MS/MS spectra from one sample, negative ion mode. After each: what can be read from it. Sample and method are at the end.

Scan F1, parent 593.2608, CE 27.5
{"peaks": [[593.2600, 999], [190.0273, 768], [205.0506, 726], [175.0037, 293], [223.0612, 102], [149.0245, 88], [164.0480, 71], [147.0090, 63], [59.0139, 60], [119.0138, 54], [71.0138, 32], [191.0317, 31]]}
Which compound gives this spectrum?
Composition C30H41O12-; not identified further. Estimated probability 1.00.

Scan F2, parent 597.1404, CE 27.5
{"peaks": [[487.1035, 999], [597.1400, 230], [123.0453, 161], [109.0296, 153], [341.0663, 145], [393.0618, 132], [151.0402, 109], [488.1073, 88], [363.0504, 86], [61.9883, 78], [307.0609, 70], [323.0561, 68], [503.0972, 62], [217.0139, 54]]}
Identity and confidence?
Likely formula C33H26O11 ([M-H]-, ion C33H25O11-). Estimated probability 0.95.

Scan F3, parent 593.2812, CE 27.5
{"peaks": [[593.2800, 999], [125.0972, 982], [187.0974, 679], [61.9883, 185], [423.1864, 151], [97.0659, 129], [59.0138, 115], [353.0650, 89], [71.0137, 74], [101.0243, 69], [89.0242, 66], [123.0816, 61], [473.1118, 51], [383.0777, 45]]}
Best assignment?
Composition C27H45O14-; not identified further. Estimated probability 1.00.

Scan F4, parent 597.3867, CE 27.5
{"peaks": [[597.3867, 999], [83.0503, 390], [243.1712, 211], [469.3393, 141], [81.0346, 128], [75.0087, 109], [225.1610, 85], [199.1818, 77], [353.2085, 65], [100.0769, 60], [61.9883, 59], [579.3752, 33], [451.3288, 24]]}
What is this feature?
Composition C30H53N4O8-; not identified further. Likely class: Fatty Acyls. Estimated probability 1.00.

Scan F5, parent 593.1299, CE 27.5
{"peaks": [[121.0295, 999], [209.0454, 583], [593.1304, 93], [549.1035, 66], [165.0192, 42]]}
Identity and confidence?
Likely formula C30H26O13 ([M-H]-, ion C30H25O13-). Estimated probability 0.93.
Ranked candidates for C30H26O13 [M-H]-: O=C(O)c1ccc(C(=O)OCCOC(=O)c2ccc(C(=O)OCCOC(=O)c3ccc(C(=O)OCCO)cc3)cc2)cc1, p=29%; other, p=71%

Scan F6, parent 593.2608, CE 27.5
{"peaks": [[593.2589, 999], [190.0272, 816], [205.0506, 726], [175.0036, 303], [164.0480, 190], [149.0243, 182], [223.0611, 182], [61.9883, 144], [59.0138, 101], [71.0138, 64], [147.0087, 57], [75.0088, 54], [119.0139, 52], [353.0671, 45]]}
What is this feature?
Composition C30H41O12-; not identified further. Estimated probability 1.00.

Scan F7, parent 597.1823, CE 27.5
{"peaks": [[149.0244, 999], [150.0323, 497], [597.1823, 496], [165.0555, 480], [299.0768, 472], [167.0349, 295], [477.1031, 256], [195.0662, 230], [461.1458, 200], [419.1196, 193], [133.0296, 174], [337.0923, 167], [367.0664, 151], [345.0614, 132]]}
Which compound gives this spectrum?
Likely formula C27H34O15 ([M-H]-, ion C27H33O15-). Estimated probability 0.91.

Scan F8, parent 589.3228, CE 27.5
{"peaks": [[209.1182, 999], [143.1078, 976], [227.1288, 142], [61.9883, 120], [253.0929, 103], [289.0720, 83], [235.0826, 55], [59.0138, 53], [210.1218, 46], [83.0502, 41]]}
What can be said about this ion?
Ion formula probably C29H49O12-. Estimated probability 0.59.

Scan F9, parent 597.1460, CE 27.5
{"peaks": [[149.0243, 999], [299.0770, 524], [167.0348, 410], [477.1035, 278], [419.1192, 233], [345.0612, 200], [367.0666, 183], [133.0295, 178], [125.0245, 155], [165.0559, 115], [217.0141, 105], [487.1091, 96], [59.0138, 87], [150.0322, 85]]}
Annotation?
Likely formula C26H30O16 ([M-H]-, ion C26H29O16-). Estimated probability 0.98.

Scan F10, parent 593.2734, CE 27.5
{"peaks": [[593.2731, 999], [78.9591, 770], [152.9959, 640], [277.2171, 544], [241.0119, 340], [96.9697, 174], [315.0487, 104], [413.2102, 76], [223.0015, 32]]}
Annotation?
LPI 18:3, C27H47O12P, [M-H]-; lysophosphatidylinositol by its class-specific fragments.

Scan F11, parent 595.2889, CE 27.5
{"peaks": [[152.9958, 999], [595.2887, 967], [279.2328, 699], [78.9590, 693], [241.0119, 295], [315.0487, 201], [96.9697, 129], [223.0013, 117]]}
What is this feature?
lysophosphatidylinositol; LPI 18:2; C27H49O12P; [M-H]-.

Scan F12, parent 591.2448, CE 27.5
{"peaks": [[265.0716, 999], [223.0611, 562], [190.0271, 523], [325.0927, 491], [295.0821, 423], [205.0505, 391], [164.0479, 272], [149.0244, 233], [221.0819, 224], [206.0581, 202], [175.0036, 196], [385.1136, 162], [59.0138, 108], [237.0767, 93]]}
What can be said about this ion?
Likely formula C30H40O12 ([M-H]-, ion C30H39O12-). Estimated probability 0.97.

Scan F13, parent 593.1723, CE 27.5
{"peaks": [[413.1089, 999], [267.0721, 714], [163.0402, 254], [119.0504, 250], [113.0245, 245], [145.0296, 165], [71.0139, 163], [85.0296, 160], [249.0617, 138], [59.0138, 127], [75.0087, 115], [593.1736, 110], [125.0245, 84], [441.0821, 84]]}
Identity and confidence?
Ion formula probably C24H33O17-. Estimated probability 0.64.

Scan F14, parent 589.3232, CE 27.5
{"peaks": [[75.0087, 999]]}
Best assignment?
Formula only (level 4): ion C29H49O12-; adduct uncertain.

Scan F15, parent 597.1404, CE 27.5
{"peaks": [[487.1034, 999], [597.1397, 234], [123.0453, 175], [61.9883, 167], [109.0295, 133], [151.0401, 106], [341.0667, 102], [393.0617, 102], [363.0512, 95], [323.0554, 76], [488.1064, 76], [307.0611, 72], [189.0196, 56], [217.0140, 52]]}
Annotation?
Composition C33H25O11-; not identified further. Estimated probability 0.99.

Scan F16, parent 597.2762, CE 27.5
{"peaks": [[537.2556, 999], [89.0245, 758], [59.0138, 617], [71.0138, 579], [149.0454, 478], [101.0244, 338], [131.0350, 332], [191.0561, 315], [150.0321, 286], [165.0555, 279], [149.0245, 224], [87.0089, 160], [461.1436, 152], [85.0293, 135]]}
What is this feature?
Likely formula C24H42O13 ([M+CH3COO]-, ion C26H45O15-). Estimated probability 0.93.

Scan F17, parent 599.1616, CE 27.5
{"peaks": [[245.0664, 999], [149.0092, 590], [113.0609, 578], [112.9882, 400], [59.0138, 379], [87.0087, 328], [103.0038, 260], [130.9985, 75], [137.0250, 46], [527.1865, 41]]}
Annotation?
Composition C26H31O16-; not identified further. Estimated probability 0.93.

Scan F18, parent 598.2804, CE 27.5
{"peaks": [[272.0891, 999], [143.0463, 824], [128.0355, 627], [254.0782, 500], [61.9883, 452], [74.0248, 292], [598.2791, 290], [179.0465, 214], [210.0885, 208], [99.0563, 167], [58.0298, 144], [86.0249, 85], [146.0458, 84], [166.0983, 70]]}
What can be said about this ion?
Level 3: related to the [M-H]- ion of 14,15-LTC4 (LMFA03020031), CCCCCC(O)C(C=CC=CC=CCC=CCCCC(=O)O)SCC(N=C(O)CCC(N)C(=O)O)C(O)=NCC(=O)O, with -C2H2 (-26.0157 Da). So [M-H]- of C28H45N3O9S. Likely change: C2H2 fewer. The formula is firmer than the structure.

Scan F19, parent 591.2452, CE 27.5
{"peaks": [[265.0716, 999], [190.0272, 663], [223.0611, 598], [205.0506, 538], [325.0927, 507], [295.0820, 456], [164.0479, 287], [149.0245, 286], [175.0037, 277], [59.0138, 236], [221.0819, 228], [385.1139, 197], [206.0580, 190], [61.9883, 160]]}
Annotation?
Composition C30H39O12-; not identified further. Estimated probability 0.99.

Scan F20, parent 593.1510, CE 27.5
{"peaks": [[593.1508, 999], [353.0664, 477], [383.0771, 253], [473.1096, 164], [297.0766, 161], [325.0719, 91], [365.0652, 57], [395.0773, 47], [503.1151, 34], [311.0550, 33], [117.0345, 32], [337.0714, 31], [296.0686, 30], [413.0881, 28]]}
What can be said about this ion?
Level 2: Vicenin 2 | C27H30O15 | [M-H]- | O=c1cc(-c2ccc(O)cc2)oc2c(C3OC(CO)C(O)C(O)C3O)c(O)c(C3OC(CO)C(O)C(O)C3O)c(O)c12 Regioisomers cannot be ruled out by MS2. Compound class: Phenylpropanoids and polyketides / Flavonoids.

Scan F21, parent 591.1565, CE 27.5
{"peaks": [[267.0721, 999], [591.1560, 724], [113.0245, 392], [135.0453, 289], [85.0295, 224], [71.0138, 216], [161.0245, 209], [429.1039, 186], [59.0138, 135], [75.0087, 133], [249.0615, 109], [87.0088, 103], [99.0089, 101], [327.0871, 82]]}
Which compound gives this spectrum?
Ion formula probably C24H31O17-. Estimated probability 0.89.

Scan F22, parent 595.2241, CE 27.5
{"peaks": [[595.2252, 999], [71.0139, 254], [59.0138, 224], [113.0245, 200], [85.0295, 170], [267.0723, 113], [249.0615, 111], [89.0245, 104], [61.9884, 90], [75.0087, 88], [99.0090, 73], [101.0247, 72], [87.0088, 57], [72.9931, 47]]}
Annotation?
Composition C25H39O16-; not identified further. Estimated probability 1.00.

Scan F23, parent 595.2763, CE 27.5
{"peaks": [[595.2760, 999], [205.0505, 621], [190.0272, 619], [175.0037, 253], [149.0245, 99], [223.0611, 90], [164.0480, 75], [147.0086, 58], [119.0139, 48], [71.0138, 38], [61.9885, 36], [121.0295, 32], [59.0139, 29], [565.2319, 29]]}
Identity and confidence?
Composition C30H43O12-; not identified further. Estimated probability 0.99.

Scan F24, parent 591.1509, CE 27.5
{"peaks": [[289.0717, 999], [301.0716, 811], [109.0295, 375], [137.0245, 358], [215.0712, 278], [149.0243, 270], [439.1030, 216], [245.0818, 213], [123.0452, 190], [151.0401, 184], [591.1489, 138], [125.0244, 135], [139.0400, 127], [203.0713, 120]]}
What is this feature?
Composition C31H27O12-; not identified further. Likely class: Flavonoids. Estimated probability 1.00.

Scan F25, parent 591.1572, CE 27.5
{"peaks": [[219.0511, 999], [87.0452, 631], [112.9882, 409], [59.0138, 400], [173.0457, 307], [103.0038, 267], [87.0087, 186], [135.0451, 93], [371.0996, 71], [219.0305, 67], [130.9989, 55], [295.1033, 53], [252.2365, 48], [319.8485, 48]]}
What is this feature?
Precursor ion composition C24H31O17-; no structure assigned.

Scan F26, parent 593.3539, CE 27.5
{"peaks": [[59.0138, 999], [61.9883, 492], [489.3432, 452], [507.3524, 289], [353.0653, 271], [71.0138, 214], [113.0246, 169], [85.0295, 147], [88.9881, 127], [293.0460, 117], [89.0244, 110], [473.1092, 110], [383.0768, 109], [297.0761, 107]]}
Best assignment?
Composition C29H53O12-; not identified further. Estimated probability 0.96.

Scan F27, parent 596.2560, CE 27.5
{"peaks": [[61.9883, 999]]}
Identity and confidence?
Formula only (level 4): ion C25H42NO15-; adduct uncertain.

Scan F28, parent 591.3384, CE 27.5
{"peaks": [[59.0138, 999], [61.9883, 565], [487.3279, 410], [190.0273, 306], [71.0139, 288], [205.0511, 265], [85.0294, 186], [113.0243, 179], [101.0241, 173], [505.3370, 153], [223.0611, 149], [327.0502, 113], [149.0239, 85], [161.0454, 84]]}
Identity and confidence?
Composition C29H51O12-; not identified further. Estimated probability 0.95.

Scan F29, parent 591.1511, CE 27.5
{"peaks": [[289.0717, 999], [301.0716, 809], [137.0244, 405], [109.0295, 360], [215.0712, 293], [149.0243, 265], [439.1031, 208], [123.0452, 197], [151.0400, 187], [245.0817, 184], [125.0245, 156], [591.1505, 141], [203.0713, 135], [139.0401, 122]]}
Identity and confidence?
Composition C31H27O12-; not identified further. Likely class: Flavonoids. Estimated probability 1.00.

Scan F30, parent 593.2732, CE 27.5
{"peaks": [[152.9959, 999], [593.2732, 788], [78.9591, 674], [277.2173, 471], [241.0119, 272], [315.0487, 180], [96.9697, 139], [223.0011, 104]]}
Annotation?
Fragments are those of a lysophosphatidylinositol. Mass fits LPI 18:3, C27H47O12P, as [M-H]-.

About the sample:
Study organism: Tamarindus indica
MS platform: Q Exactive
Project: Reference metabolome of Tamarindus indica, several tissues, redundant spectra removed
